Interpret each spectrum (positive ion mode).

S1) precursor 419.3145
95.0853 = 6 <C7H11+>; 100.1118 = 5; 109.1008 = 8 <C8H13+>; 122.9760 = 3; 123.0421 = 6; 123.0807 = 5 <C8H11O+>; 123.1165 = 7 <C9H15+>; 149.0231 = 100 <C8H5O3+>;
163.0148 = 3; 214.8337 = 3; 304.9246 = 4; 305.1322 = 3; 321.0699 = 3; 321.3314 = 5; 347.2696 = 3; 351.4240 = 4;
361.0165 = 14; 367.8165 = 3
Result: Likely formula C26H42O4 ([M+H]+, ion C26H43O4+). Class: Benzene and substituted derivatives. Estimated probability 0.94. RT 61.4 min.
Structure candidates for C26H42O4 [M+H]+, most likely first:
- Diisononyl phthalate, CC(C)CCCCCCOC(=O)c1ccccc1C(=O)OCCCCCCC(C)C 0.30
- Octyl decyl phthalate, CCCCCCCCCCOC(=O)c1ccccc1C(=O)OCCCCCCCC 0.04
- Dinonyl phthalate, CCCCCCCCCOC(=O)c1ccccc1C(=O)OCCCCCCCCC 0.03
- something else 0.63

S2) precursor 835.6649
146.9818 = 12 <C2H5NaO4P+>; 612.6079 = 3; 630.6178 = 2; 652.6003 = 100; 776.5920 = 27 <C44H84NNaO6P+ (loss of C3H9N)>
Result: [M+Na]+ of SM 42:2;O2, C47H93N2O6P. Estimated probability 0.95. RT 62.7 min.

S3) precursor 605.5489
91.0543 = 3; 93.0699 = 17 <C7H9+>; 95.0856 = 100 <C7H11+>; 97.0648 = 3; 97.1012 = 46 <C7H13+>; 99.0805 = 3; 107.0856 = 14 <C8H11+>; 109.1012 = 61 <C8H13+>;
111.0804 = 4 <C7H11O+>; 111.1168 = 19 <C8H15+>; 121.1012 = 33 <C9H13+>; 123.1168 = 25 <C9H15+>; 125.0962 = 2; 125.1327 = 2; 135.1168 = 31 <C10H15+>; 137.1324 = 9 <C10H17+>;
139.1116 = 3; 149.1323 = 14 <C11H17+>; 151.1480 = 4 <C11H19+>; 153.1275 = 2; 163.1479 = 4; 165.1639 = 4 <C12H21+>; 177.1637 = 2; 247.2417 = 5 <C18H31+>;
264.2683 = 3; 265.2527 = 8 <C18H33O+>; 267.2675 = 2; 605.5485 = 11 <C39H73O4+ (precursor)>
Result: Likely formula C39H74O5 ([M+H-H2O]+, ion C39H73O4+). Class: Glycerolipids. Estimated probability 0.95. RT 62.6 min.

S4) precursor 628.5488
95.0857 = 10 <C7H11+>; 97.1013 = 4; 109.1013 = 8 <C8H13+>; 111.1169 = 2; 123.1168 = 5 <C9H15+>; 137.1324 = 3; 211.2055 = 6 <C14H27O+>; 239.2369 = 11 <C16H31O+>;
262.2530 = 3; 264.2685 = 2; 355.2844 = 100 <C21H39O4+>; 383.3157 = 36 <C23H43O4+>; 523.4715 = 26 <C33H63O4+>; 551.5026 = 10 <C35H67O4+ (loss of C2H7NO2)>; 610.5928 = 3
Result: Likely formula C37H70O6 ([M+NH4]+, ion C37H74NO6+). Class: Glycerolipids. Estimated probability 0.98. RT 61.9 min.

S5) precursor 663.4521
439.2027 = 17 <C26H32O4P+>; 495.2655 = 100 <C30H40O4P+>; 551.3275 = 52 <C34H48O4P+>; 607.3907 = 11 <C38H56O4P+ (loss of C4H8)>
Result: Neutral formula C42H63O4P ([M+H]+); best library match Tris(2,4-di-tert-butylphenyl)phosphate, SMILES CC(C)(C)c1ccc(OP(=O)(Oc2ccc(C(C)(C)C)cc2C(C)(C)C)Oc2ccc(C(C)(C)C)cc2C(C)(C)C)c(C(C)(C)C)c1. Compound class: Organic acids and derivatives / Organic phosphoric acids and derivatives. RT 61.4 min.

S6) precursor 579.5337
95.0857 = 44 <C7H11+>; 97.1013 = 20 <C7H13+>; 109.1013 = 31 <C8H13+>; 111.1169 = 10 <C8H15+>; 123.1168 = 19 <C9H15+>; 125.1326 = 3 <C9H17+>; 137.1325 = 10 <C10H17+>; 151.1482 = 4 <C11H19+>;
165.1635 = 2 <C12H21+>; 179.1795 = 1; 221.2265 = 2 <C16H29+>; 239.2368 = 14 <C16H31O+>; 249.2573 = 2 <C18H33+>; 267.2682 = 7 <C18H35O+>; 579.5341 = 100 <C37H71O4+ (precursor)>
Result: Ion formula C37H71O4+; adduct and structure open. Class: Glycerolipids. Estimated probability 1.00. RT 62.4 min.

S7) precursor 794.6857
184.0733 = 5; 252.2687 = 12 <C17H34N+>; 264.2688 = 100 <C18H34N+>; 265.2723 = 5; 282.2794 = 12 <C18H36NO+>; 368.3890 = 3; 614.6237 = 2; 616.6395 = 5 <C42H82NO+>;
632.6346 = 3
Result: Likely formula C48H93NO8 ([M+H-H2O]+, ion C48H92NO7+). Class: Sphingolipids. Estimated probability 0.99. RT 62.7 min.

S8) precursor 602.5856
250.2526 = 12 <C17H32N+>; 262.2527 = 100 <C18H32N+>; 280.2632 = 16 <C18H34NO+>
Result: Ion formula C40H76NO2+; adduct and structure open. Class: Fatty Acyls. Estimated probability 1.00. RT 61.2 min.

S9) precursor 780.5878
91.0543 = 9 <C7H7+>; 93.0699 = 9 <C7H9+>; 95.0856 = 12 <C7H11+>; 105.0698 = 7 <C8H9+>; 107.0855 = 8 <C8H11+>; 109.1011 = 6 <C8H13+>; 117.0698 = 5 <C9H9+>; 119.0854 = 13 <C9H11+>;
121.1011 = 11 <C9H13+>; 129.0544 = 7 <C6H9O3+>; 131.0853 = 6 <C10H11+>; 133.1011 = 8 <C10H13+>; 135.1167 = 6 <C10H15+>; 145.1009 = 4 <C11H13+>; 146.9816 = 6; 147.1167 = 5 <C11H15+>;
184.0729 = 10 <C5H15NO4P+>; 203.1789 = 11 <C15H23+>; 264.2685 = 4 <C18H34N+>; 269.2259 = 4; 294.3150 = 14 <C20H40N+>; 322.3465 = 16 <C22H44N+>; 361.2734 = 46 <C23H37O3+>; 389.3046 = 100 <C25H41O3+>;
392.2918 = 21 <C20H43NO4P+>; 417.3365 = 4; 420.3233 = 21 <C22H47NO4P+>; 597.4834 = 5 <C32H70O7P+>
Result: Ion formula C45H83NO7P+; adduct and structure open. Class: Glycerophospholipids. Estimated probability 1.00. RT 61.3 min.

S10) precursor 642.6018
91.9925 = 5; 100.0849 = 4; 100.1118 = 12; 115.1048 = 5; 124.0589 = 5; 162.8239 = 6; 170.1383 = 6; 183.8843 = 6;
202.0918 = 5; 250.2520 = 12 <C17H32N+>; 262.2523 = 100 <C18H32N+>; 264.2672 = 11 <C18H34N+>; 280.2632 = 20 <C18H34NO+>; 283.2636 = 9 <C18H35O2+>; 284.2652 = 10; 301.2096 = 11;
312.2994 = 12; 341.3012 = 7; 395.0955 = 8; 401.2940 = 6; 437.8392 = 5; 455.8189 = 5; 457.6745 = 5; 511.1891 = 6;
631.6094 = 5
Result: Ion formula C39H80NO5+; adduct and structure open. Estimated probability 0.93. RT 62.4 min.

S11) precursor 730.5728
95.0855 = 7 <C7H11+>; 97.1011 = 5 <C7H13+>; 109.1011 = 5 <C8H13+>; 111.1168 = 3; 121.1011 = 6 <C9H13+>; 123.1168 = 3; 135.1167 = 5 <C10H15+>; 149.1323 = 3;
163.1477 = 2; 184.0729 = 7 <C5H15NO4P+>; 247.2410 = 2; 265.2522 = 5 <C18H33O+>; 266.2838 = 9 <C18H36N+>; 293.2837 = 3; 294.3151 = 15 <C20H40N+>; 339.2891 = 100 <C21H39O3+>;
341.3027 = 2; 364.2607 = 12 <C18H39NO4P+>; 367.3202 = 67 <C23H43O3+>; 392.2921 = 16 <C20H43NO4P+>
Result: Ion formula C41H81NO7P+; adduct and structure open. Class: Glycerophospholipids. Estimated probability 0.99. RT 60.8 min.

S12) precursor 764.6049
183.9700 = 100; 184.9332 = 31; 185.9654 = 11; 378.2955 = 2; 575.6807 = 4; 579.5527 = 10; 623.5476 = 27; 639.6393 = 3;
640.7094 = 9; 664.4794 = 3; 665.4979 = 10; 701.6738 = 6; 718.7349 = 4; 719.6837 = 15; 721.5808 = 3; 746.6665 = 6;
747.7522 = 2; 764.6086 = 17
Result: Unassigned. RT 62.0 min.

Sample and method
Species: Mus musculus
Mass spectrometer: LTQ Orbitrap Velos Pro
Time: 1 days
Method: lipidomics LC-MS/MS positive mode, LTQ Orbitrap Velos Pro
Material: lung
Study: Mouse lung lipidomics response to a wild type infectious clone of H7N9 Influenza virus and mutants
